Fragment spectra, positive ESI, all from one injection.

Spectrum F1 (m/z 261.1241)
70.0656 640 C4H8N+ pyrrolinium (proline/pyrrolidine immonium)
84.0448 28
86.0966 20
98.0601 63 C5H8NO+
107.0493 241 C7H7O+ hydroxybenzyl
113.0713 28 C5H9N2O+
119.0495 15 C8H7O+
120.0809 21
136.0759 656 C8H10NO+ tyrosine immonium
141.1026 14
147.0443 45 C9H7O2+
150.0584 23
154.0739 45
155.0819 141 C7H11N2O2+
167.0821 37
169.1338 33
188.1075 37 C12H14NO+ loss of C2H3NO2
194.9414 25
197.1287 348
213.0881 18
233.1289 98 C13H17N2O2+ loss of CO
261.1239 999 C14H17N2O3+ (precursor)
Annotation: [M+H]+, C14H16N2O3, O=C1C(Cc2ccc(O)cc2)N=C(O)C2CCCN12, cyclo(tyrosyl-prolyl) [level 2] Stereochemistry is not determined. Belongs to Organic acids and derivatives > Carboxylic acids and derivatives. Eluted at 2.0 min.

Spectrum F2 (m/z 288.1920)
70.0656 43 C4H8N+
72.0812 292 C4H10N+
86.0967 205 C5H12N+
129.1024 999 C6H13N2O+
132.1021 141 C6H14NO2+
143.1181 27
157.0974 238 C7H13N2O2+
Annotation: C13H26N3O4+; most likely C13H25N3O4 as [M+H]+. No structure assigned. Likely class: Carboxylic acids and derivatives. Eluted at 2.0 min.
Possible structures for C13H25N3O4 [M+H]+ (probability): Gly-Val-Leu, CC(C)CC(NC(=O)C(NC(=O)CN)C(C)C)C(=O)O, p=32% | Gly-Val-Ile, CCC(C)C(NC(=O)C(NC(=O)CN)C(C)C)C(=O)O, p=7% | other, p=61%

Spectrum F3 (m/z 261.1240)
70.0656 712 C4H8N+ pyrrolinium (proline/pyrrolidine immonium)
84.0447 20
98.0602 104 C5H8NO+
107.0493 222 C7H7O+ hydroxybenzyl
113.0710 28 C5H9N2O+
119.0492 17 C8H7O+
136.0759 733 C8H10NO+ tyrosine immonium
147.0443 51 C9H7O2+
150.0591 22
154.0740 61
155.0817 125 C7H11N2O2+
167.0818 24
169.1335 20
188.1070 22 C12H14NO+ loss of C2H3NO2
197.1288 181
233.1288 108 C13H17N2O2+ loss of CO
261.1238 999 C14H17N2O3+ (precursor)
Annotation: C14H16N2O3, seen as [M+H]+. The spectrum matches cyclo(tyrosyl-prolyl), O=C1C(Cc2ccc(O)cc2)N=C(O)C2CCCN12 (MSI level 2). Eluted at 2.1 min.

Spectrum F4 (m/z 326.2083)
70.0656 999 C4H8N+
86.0967 99 C5H12N+
116.0708 343 C5H10NO2+
183.1495 915 C10H19N2O+
211.1444 537 C11H19N2O2+
229.1551 86 C11H21N2O3+ loss of C5H7NO
326.2095 65 C16H28N3O4+ (precursor)
Annotation: C16H28N3O4+; most likely C16H27N3O4 as [M+H]+. No structure assigned. Eluted at 2.1 min.
Possible structures for C16H27N3O4 [M+H]+ (probability): Pro-Leu-Pro, CC(C)CC(NC(=O)C1CCCN1)C(=O)N1CCCC1C(=O)O, p=21% | Pro-Ile-Pro, CCC(C)C(NC(=O)C1CCCN1)C(=O)N1CCCC1C(=O)O, p=18% | other, p=61%

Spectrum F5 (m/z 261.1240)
70.0655 719 C4H8N+ pyrrolinium (proline/pyrrolidine immonium)
98.0602 149 C5H8NO+
107.0493 233 C7H7O+ hydroxybenzyl
113.0710 32 C5H9N2O+
119.0494 20 C8H7O+
136.0759 841 C8H10NO+ tyrosine immonium
147.0442 52 C9H7O2+
154.0739 57
155.0817 142 C7H11N2O2+
188.1071 23 C12H14NO+ loss of C2H3NO2
197.1287 142
233.1288 91 C13H17N2O2+ loss of CO
261.1238 999 C14H17N2O3+ (precursor)
Annotation: Neutral formula C14H16N2O3 ([M+H]+); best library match cyclo(tyrosyl-prolyl), SMILES O=C1C(Cc2ccc(O)cc2)N=C(O)C2CCCN12. Eluted at 2.2 min.

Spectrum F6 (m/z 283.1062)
70.0656 112 C4H8N+
72.0813 50 C4H10N+
86.0969 101 C5H12N+
219.1112 93
283.1075 999 C14H16N2NaO3+ (precursor)
Annotation: [M+Na]+ of C14H16N2O3: cyclo(tyrosyl-prolyl), O=C1NC(Cc2ccc(O)cc2)C(=O)N2CCCC12, or an isomer much like it. This ion alone may not settle the call. Eluted at 2.2 min.

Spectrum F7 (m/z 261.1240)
70.0655 669 C4H8N+ pyrrolinium (proline/pyrrolidine immonium)
98.0602 132 C5H8NO+
107.0493 200 C7H7O+ hydroxybenzyl
113.0710 23 C5H9N2O+
119.0493 17 C8H7O+
136.0759 796 C8H10NO+ tyrosine immonium
147.0442 50 C9H7O2+
154.0738 52
155.0817 133 C7H11N2O2+
188.1070 23 C12H14NO+ loss of C2H3NO2
197.1287 152
233.1289 83 C13H17N2O2+ loss of CO
261.1237 999 C14H17N2O3+ (precursor)
Annotation: Putatively cyclo(tyrosyl-prolyl) (C14H16N2O3, [M+H]+): O=C1C(Cc2ccc(O)cc2)N=C(O)C2CCCN12 A positional isomer or stereoisomer could give the same spectrum. (Carboxylic acids and derivatives). Eluted at 2.2 min.

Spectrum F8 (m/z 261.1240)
70.0656 751 C4H8N+ pyrrolinium (proline/pyrrolidine immonium)
98.0602 147 C5H8NO+
107.0493 227 C7H7O+ hydroxybenzyl
113.0711 26 C5H9N2O+
120.0808 18
136.0759 839 C8H10NO+ tyrosine immonium
147.0443 57 C9H7O2+
154.0739 52
155.0817 135 C7H11N2O2+
188.1069 29 C12H14NO+ loss of C2H3NO2
197.1287 93
233.1290 91 C13H17N2O2+ loss of CO
261.1238 999 C14H17N2O3+ (precursor)
Annotation: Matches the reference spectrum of cyclo(tyrosyl-prolyl). Formula C14H16N2O3, ion [M+H]+, structure O=C1C(Cc2ccc(O)cc2)N=C(O)C2CCCN12. Eluted at 2.3 min.

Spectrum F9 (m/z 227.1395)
68.0499 62 C4H6N+
69.0702 26 C5H9+
70.0656 27 C4H8N+
86.0603 252 C4H8NO+
86.0966 540 C5H12N+
113.0712 111 C5H9N2O+
113.9637 18
114.0551 56 C5H8NO2+
114.0916 38 C6H12NO+
125.0710 13
136.1118 23 C9H14N+ loss of C2H5NO3
153.1387 72 C9H17N2+ loss of C2H2O3
181.1337 160 C10H17N2O+ loss of CH2O2
182.1177 16
183.0305 13
185.9279 13
191.1190 14
199.1446 64 C10H19N2O2+ loss of CO
203.9389 22
208.9442 44
209.1291 65 C11H17N2O2+ loss of H2O
227.1394 999 C11H19N2O3+ (precursor)
Annotation: C11H19N2O3+; most likely C11H18N2O3 as [M+H]+. No structure assigned. Likely class: Carboxylic acids and derivatives. Eluted at 2.4 min.
Possible structures for C11H18N2O3 [M+H]+ (probability): CC(C)CC1NC(=O)C2C(O)CCN2C1=O, p=27% | cyclo(L-Leu-L-4-Hyp), CC(C)CC1NC(=O)C2CC(O)CN2C1=O, p=12% | cyclo(2-Hydroxy-Pro-Leu), CC(C)CC1NC(=O)C2(O)CCCN2C1=O, p=9% | CCC(C)C1NC(=O)C2C(O)CCN2C1=O, p=6% | CC(C)CC1N=C(O)C2CCC(O)N2C1=O, p=6% | other, p=40%

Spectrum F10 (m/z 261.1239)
70.0656 717 C4H8N+ pyrrolinium (proline/pyrrolidine immonium)
98.0602 138 C5H8NO+
107.0493 215 C7H7O+ hydroxybenzyl
113.0711 26 C5H9N2O+
136.0759 810 C8H10NO+ tyrosine immonium
147.0443 50 C9H7O2+
154.0738 61
155.0817 128 C7H11N2O2+
188.1070 29 C12H14NO+ loss of C2H3NO2
197.1288 91
233.1288 79 C13H17N2O2+ loss of CO
261.1239 999 C14H17N2O3+ (precursor)
Annotation: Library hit: cyclo(tyrosyl-prolyl); C14H16N2O3; [M+H]+; O=C1C(Cc2ccc(O)cc2)N=C(O)C2CCCN12. A positional isomer or stereoisomer could give the same spectrum. Eluted at 2.4 min.

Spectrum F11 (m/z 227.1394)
68.0500 35
69.0702 32
86.0603 173 C4H8NO+
86.0966 896 C5H12N+
113.0711 47 C5H9N2O+
113.9641 22
114.0551 115 C5H8NO2+
136.1122 38 C9H14N+ loss of C2H5NO3
153.1391 37 C9H17N2+ loss of C2H2O3
181.1338 74 C10H17N2O+ loss of CH2O2
199.1446 76 C10H19N2O2+ loss of CO
208.9441 23
209.1288 29
227.1394 999 C11H19N2O3+ (precursor)
Annotation: C11H19N2O3+; most likely C11H18N2O3 as [M+H]+. No structure assigned. Eluted at 2.5 min.
Possible structures for C11H18N2O3 [M+H]+ (probability): CCC(C)C1NC(=O)C2C(O)CCN2C1=O, p=35% | CC(C)CC1NC(=O)C2C(O)CCN2C1=O, p=10% | CCC(C)C1NC(=O)C2CC(O)CN2C1=O, p=8% | cyclo(L-Leu-L-4-Hyp), CC(C)CC1NC(=O)C2CC(O)CN2C1=O, p=6% | CCC(C)C1NC(=O)C2CCC(O)N2C1=O, p=3% | other, p=38%

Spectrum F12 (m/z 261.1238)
70.0655 686 C4H8N+ pyrrolinium (proline/pyrrolidine immonium)
98.0602 142 C5H8NO+
107.0493 181 C7H7O+ hydroxybenzyl
113.0711 25 C5H9N2O+
119.0492 19 C8H7O+
120.0810 19
136.0759 758 C8H10NO+ tyrosine immonium
147.0443 49 C9H7O2+
154.0740 48
155.0817 135 C7H11N2O2+
188.1071 20 C12H14NO+ loss of C2H3NO2
197.1292 23
233.1289 82 C13H17N2O2+ loss of CO
261.1238 999 C14H17N2O3+ (precursor)
Annotation: cyclo(tyrosyl-prolyl), C14H16N2O3, [M+H]+, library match (level 2). SMILES O=C1C(Cc2ccc(O)cc2)N=C(O)C2CCCN12. (Organic acids and derivatives > Carboxylic acids and derivatives). Eluted at 2.5 min.

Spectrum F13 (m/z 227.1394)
68.0499 30
69.0703 30
86.0603 98 C4H8NO+
86.0966 951 C5H12N+
113.0711 20
114.0551 153 C5H8NO2+
136.1124 29
153.1388 31
181.1335 32
199.1442 79 C10H19N2O2+ loss of CO
227.1394 999 C11H19N2O3+ (precursor)
Annotation: C11H19N2O3+; most likely C11H18N2O3 as [M+H]+. No structure assigned. Eluted at 2.6 min.
Possible structures for C11H18N2O3 [M+H]+ (probability): CCC(C)C1NC(=O)C2C(O)CCN2C1=O, p=35% | CC(C)CC1NC(=O)C2C(O)CCN2C1=O, p=10% | CCC(C)C1NC(=O)C2CC(O)CN2C1=O, p=8% | cyclo(L-Leu-L-4-Hyp), CC(C)CC1NC(=O)C2CC(O)CN2C1=O, p=6% | CCC(C)C1NC(=O)C2CCC(O)N2C1=O, p=3% | other, p=38%

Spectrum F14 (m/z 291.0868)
70.0657 25
119.0499 22 C8H7O+
123.0442 482 C7H7O2+
139.0392 999 C7H7O3+
147.0443 146 C9H7O2+
161.0611 32
163.0400 21 C9H7O3+
165.0549 162 C9H9O3+
179.0705 23 C10H11O3+
207.0656 97 C11H11O4+ loss of C4H4O2
291.0872 61 C15H15O6+ (precursor)
Annotation: Putatively epicatechin (C15H14O6, [M+H]+): Oc1cc(O)c2c(c1)OC(c1ccc(O)c(O)c1)C(O)C2 Ambiguous: 3`,4,4`,5,7-Pentahydroxyflavan (Oc1cc(O)c2c(c1)OC(c1ccc(O)c(O)c1)CC2O) fits too. Class: Phenylpropanoids and polyketides > Flavonoids. Eluted at 2.6 min.

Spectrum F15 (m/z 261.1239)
70.0656 709 C4H8N+ pyrrolinium (proline/pyrrolidine immonium)
98.0602 131 C5H8NO+
107.0493 214 C7H7O+ hydroxybenzyl
113.0712 24 C5H9N2O+
119.0494 18 C8H7O+
120.0811 16
136.0759 807 C8H10NO+ tyrosine immonium
147.0442 49 C9H7O2+
154.0740 48
155.0817 143 C7H11N2O2+
188.1069 26 C12H14NO+ loss of C2H3NO2
197.1295 21
233.1290 93 C13H17N2O2+ loss of CO
261.1238 999 C14H17N2O3+ (precursor)
Annotation: [M+H]+ of cyclo(tyrosyl-prolyl) (C14H16N2O3); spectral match. O=C1C(Cc2ccc(O)cc2)N=C(O)C2CCCN12. Eluted at 2.6 min.

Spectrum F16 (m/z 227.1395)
68.0500 35
69.0703 28
86.0603 108 C4H8NO+
86.0967 968 C5H12N+
113.0707 25
114.0551 149 C5H8NO2+
136.1123 23
153.1388 42 C9H17N2+ loss of C2H2O3
181.1340 51 C10H17N2O+ loss of CH2O2
199.1447 77 C10H19N2O2+ loss of CO
227.1395 999 C11H19N2O3+ (precursor)
Annotation: C11H19N2O3+; most likely C11H18N2O3 as [M+H]+. No structure assigned. Likely class: Carboxylic acids and derivatives. Eluted at 2.6 min.
Possible structures for C11H18N2O3 [M+H]+ (probability): CCC(C)C1NC(=O)C2C(O)CCN2C1=O, p=35% | CC(C)CC1NC(=O)C2C(O)CCN2C1=O, p=10% | CCC(C)C1NC(=O)C2CC(O)CN2C1=O, p=8% | cyclo(L-Leu-L-4-Hyp), CC(C)CC1NC(=O)C2CC(O)CN2C1=O, p=6% | CCC(C)C1NC(=O)C2CCC(O)N2C1=O, p=3% | other, p=38%

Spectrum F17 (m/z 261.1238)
70.0656 731 C4H8N+ pyrrolinium (proline/pyrrolidine immonium)
98.0602 122 C5H8NO+
107.0493 233 C7H7O+ hydroxybenzyl
113.0711 35 C5H9N2O+
119.0494 16 C8H7O+
120.0809 19
136.0759 818 C8H10NO+ tyrosine immonium
147.0443 57 C9H7O2+
154.0740 52
155.0817 155 C7H11N2O2+
188.1071 30 C12H14NO+ loss of C2H3NO2
197.1286 17
233.1289 99 C13H17N2O2+ loss of CO
261.1239 999 C14H17N2O3+ (precursor)
Annotation: C14H16N2O3, seen as [M+H]+. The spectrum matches cyclo(tyrosyl-prolyl), O=C1C(Cc2ccc(O)cc2)N=C(O)C2CCCN12 (MSI level 2). Eluted at 2.7 min.

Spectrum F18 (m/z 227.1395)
68.0499 45 C4H6N+
69.0704 16
70.0656 21
86.0603 160 C4H8NO+
86.0967 769 C5H12N+
114.0552 122 C5H8NO2+
114.0916 18
136.1124 29
153.1389 52 C9H17N2+ loss of C2H2O3
181.1339 66 C10H17N2O+ loss of CH2O2
199.1445 73 C10H19N2O2+ loss of CO
209.1281 21
227.1395 999 C11H19N2O3+ (precursor)
Annotation: C11H19N2O3+; most likely C11H18N2O3 as [M+H]+. No structure assigned. Eluted at 2.7 min.
Possible structures for C11H18N2O3 [M+H]+ (probability): CC(C)CC1NC(=O)C2C(O)CCN2C1=O, p=27% | cyclo(L-Leu-L-4-Hyp), CC(C)CC1NC(=O)C2CC(O)CN2C1=O, p=12% | cyclo(2-Hydroxy-Pro-Leu), CC(C)CC1NC(=O)C2(O)CCCN2C1=O, p=9% | CCC(C)C1NC(=O)C2C(O)CCN2C1=O, p=6% | CC(C)CC1N=C(O)C2CCC(O)N2C1=O, p=6% | other, p=40%

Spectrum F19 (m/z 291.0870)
95.0491 24 C6H7O+
119.0494 22 C8H7O+
123.0443 523 C7H7O2+
139.0392 999 C7H7O3+
147.0444 163 C9H7O2+
151.0395 20 C8H7O3+
161.0602 52 C10H9O2+
165.0552 148 C9H9O3+
207.0656 83 C11H11O4+ loss of C4H4O2
291.0866 75 C15H15O6+ (precursor)
Annotation: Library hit: epicatechin; C15H14O6; [M+H]+; Oc1cc(O)c2c(c1)OC(c1ccc(O)c(O)c1)C(O)C2. The spectrum does not separate it from 3`,4,4`,5,7-Pentahydroxyflavan (Oc1cc(O)c2c(c1)OC(c1ccc(O)c(O)c1)CC2O). Belongs to Phenylpropanoids and polyketides / Flavonoids. Eluted at 2.7 min.

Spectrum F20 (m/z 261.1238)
70.0656 797 C4H8N+ pyrrolinium (proline/pyrrolidine immonium)
98.0602 134 C5H8NO+
107.0493 259 C7H7O+ hydroxybenzyl
113.0712 31 C5H9N2O+
119.0494 19 C8H7O+
120.0809 24
136.0759 850 C8H10NO+ tyrosine immonium
147.0443 57 C9H7O2+
154.0738 51
155.0818 141 C7H11N2O2+
188.1073 30 C12H14NO+ loss of C2H3NO2
233.1289 94 C13H17N2O2+ loss of CO
261.1239 999 C14H17N2O3+ (precursor)
Annotation: Level 2: cyclo(tyrosyl-prolyl) | C14H16N2O3 | [M+H]+ | C(c1ccc(O)cc1)C1N=C(O)C2CCCN2C1=O Isomers are not excluded. Belongs to Organic acids and derivatives > Carboxylic acids and derivatives. Eluted at 2.8 min.

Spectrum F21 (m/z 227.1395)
68.0499 42 C4H6N+
70.0655 13
86.0603 192 C4H8NO+
86.0966 574 C5H12N+
114.0551 110 C5H8NO2+
114.0915 21
136.1123 26 C9H14N+ loss of C2H5NO3
153.1389 43 C9H17N2+ loss of C2H2O3
181.1338 52 C10H17N2O+ loss of CH2O2
199.1444 66 C10H19N2O2+ loss of CO
209.1288 13
227.1394 999 C11H19N2O3+ (precursor)
Annotation: C11H19N2O3+; most likely C11H18N2O3 as [M+H]+. No structure assigned. Likely class: Carboxylic acids and derivatives. Eluted at 2.8 min.
Possible structures for C11H18N2O3 [M+H]+ (probability): CC(C)CC1NC(=O)C2C(O)CCN2C1=O, p=27% | cyclo(L-Leu-L-4-Hyp), CC(C)CC1NC(=O)C2CC(O)CN2C1=O, p=12% | cyclo(2-Hydroxy-Pro-Leu), CC(C)CC1NC(=O)C2(O)CCCN2C1=O, p=9% | CCC(C)C1NC(=O)C2C(O)CCN2C1=O, p=6% | CC(C)CC1N=C(O)C2CCC(O)N2C1=O, p=6% | other, p=40%

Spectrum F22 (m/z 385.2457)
70.0656 999 C4H8N+
72.0814 66 C4H10N+
84.0449 42 C4H6NO+
86.0967 406 C5H12N+
110.0713 90 C5H8N3+
127.0868 693 C6H11N2O+
155.0818 911 C7H11N2O2+
169.1335 78 C9H17N2O+
183.1490 67 C10H19N2O+
211.1450 38
215.1394 867 C10H19N2O3+
226.0059 44
240.1712 108 C12H22N3O2+
268.1656 192 C13H22N3O3+
269.9930 249
272.1605 97 C12H22N3O4+
339.2392 67 C17H31N4O3+ loss of CH2O2
344.0664 44
385.2453 84 C18H33N4O5+ (precursor)
Annotation: C18H33N4O5+; most likely C18H32N4O5 as [M+H]+. No structure assigned. Likely class: Polypeptides. Eluted at 2.8 min.
Possible structures for C18H32N4O5 [M+H]+ (probability): CCC(C)C(NC(=O)C1CCCN1C(=O)CN)C(=O)NC(C(=O)O)C(C)C (in silico), p=13% | CC(C)CC(NC(=O)C1CCCN1C(=O)CN)C(=O)NC(C(=O)O)C(C)C (in silico), p=3% | other, p=84%

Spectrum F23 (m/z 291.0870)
123.0442 546 C7H7O2+
139.0392 999 C7H7O3+
147.0442 162 C9H7O2+
151.0395 34 C8H7O3+
161.0597 43 C10H9O2+
165.0550 147 C9H9O3+
179.0708 31 C10H11O3+
207.0653 74 C11H11O4+ loss of C4H4O2
249.0775 20
250.1263 23
291.0865 61 C15H15O6+ (precursor)
Annotation: Level 2: epicatechin | C15H14O6 | [M+H]+ | c12c(O)cc(O)cc1OC(c1ccc(O)c(O)c1)C(O)C2 Could also be 3`,4,4`,5,7-Pentahydroxyflavan (Oc1cc(O)c2c(c1)OC(c1ccc(O)c(O)c1)CC2O). Eluted at 2.8 min.

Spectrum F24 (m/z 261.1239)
70.0656 673 C4H8N+ pyrrolinium (proline/pyrrolidine immonium)
98.0602 104 C5H8NO+
107.0493 229 C7H7O+ hydroxybenzyl
113.0712 30 C5H9N2O+
119.0494 17 C8H7O+
120.0811 26
136.0760 755 C8H10NO+ tyrosine immonium
147.0443 52 C9H7O2+
154.0739 53
155.0817 150 C7H11N2O2+
188.1073 26 C12H14NO+ loss of C2H3NO2
233.1290 95 C13H17N2O2+ loss of CO
261.1239 999 C14H17N2O3+ (precursor)
Annotation: cyclo(tyrosyl-prolyl), C14H16N2O3, [M+H]+, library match (level 2). SMILES O=C1C(Cc2ccc(O)cc2)N=C(O)C2CCCN12 A positional isomer or stereoisomer could give the same spectrum. Class: Organic acids and derivatives > Carboxylic acids and derivatives. Eluted at 2.8 min.

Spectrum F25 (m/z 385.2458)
70.0656 939 C4H8N+
72.0812 54 C4H10N+
84.0447 23
86.0967 496 C5H12N+
110.0714 31
127.0868 826 C6H11N2O+
155.0818 999 C7H11N2O2+
169.1336 41 C9H17N2O+
171.1124 26
183.1495 59 C10H19N2O+
215.1393 818 C10H19N2O3+
226.1566 32
231.1708 43 C11H23N2O3+
240.1706 127 C12H22N3O2+
268.1656 192 C13H22N3O3+
269.9939 249
272.1619 129
339.2420 31
344.0678 49
367.2387 25
377.1093 25
385.2445 76 C18H33N4O5+ (precursor)
Annotation: C18H33N4O5+; most likely C18H32N4O5 as [M+H]+. No structure assigned. Likely class: Polypeptides. Eluted at 2.9 min.
Possible structures for C18H32N4O5 [M+H]+ (probability): CCC(C)C(NC(=O)C1CCCN1C(=O)CN)C(=O)NC(C(=O)O)C(C)C (in silico), p=13% | CC(C)CC(NC(=O)C1CCCN1C(=O)CN)C(=O)NC(C(=O)O)C(C)C (in silico), p=3% | other, p=84%

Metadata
Sample origin: E. coli strain K12
Mass spectrometer: Q Exactive
Preparation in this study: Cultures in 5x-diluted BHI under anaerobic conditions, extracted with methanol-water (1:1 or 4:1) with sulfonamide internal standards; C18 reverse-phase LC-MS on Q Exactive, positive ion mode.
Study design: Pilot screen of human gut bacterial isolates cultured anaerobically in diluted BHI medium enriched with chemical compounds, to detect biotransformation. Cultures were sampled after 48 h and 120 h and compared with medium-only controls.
Run details: setting: anaerobic culture; method: C18 reverse phase, positive mode, Q Exactive; time: 120 h; medium: diluted BHI (5x) with added chemical compounds; extract: methanol-water (1:1)
Study: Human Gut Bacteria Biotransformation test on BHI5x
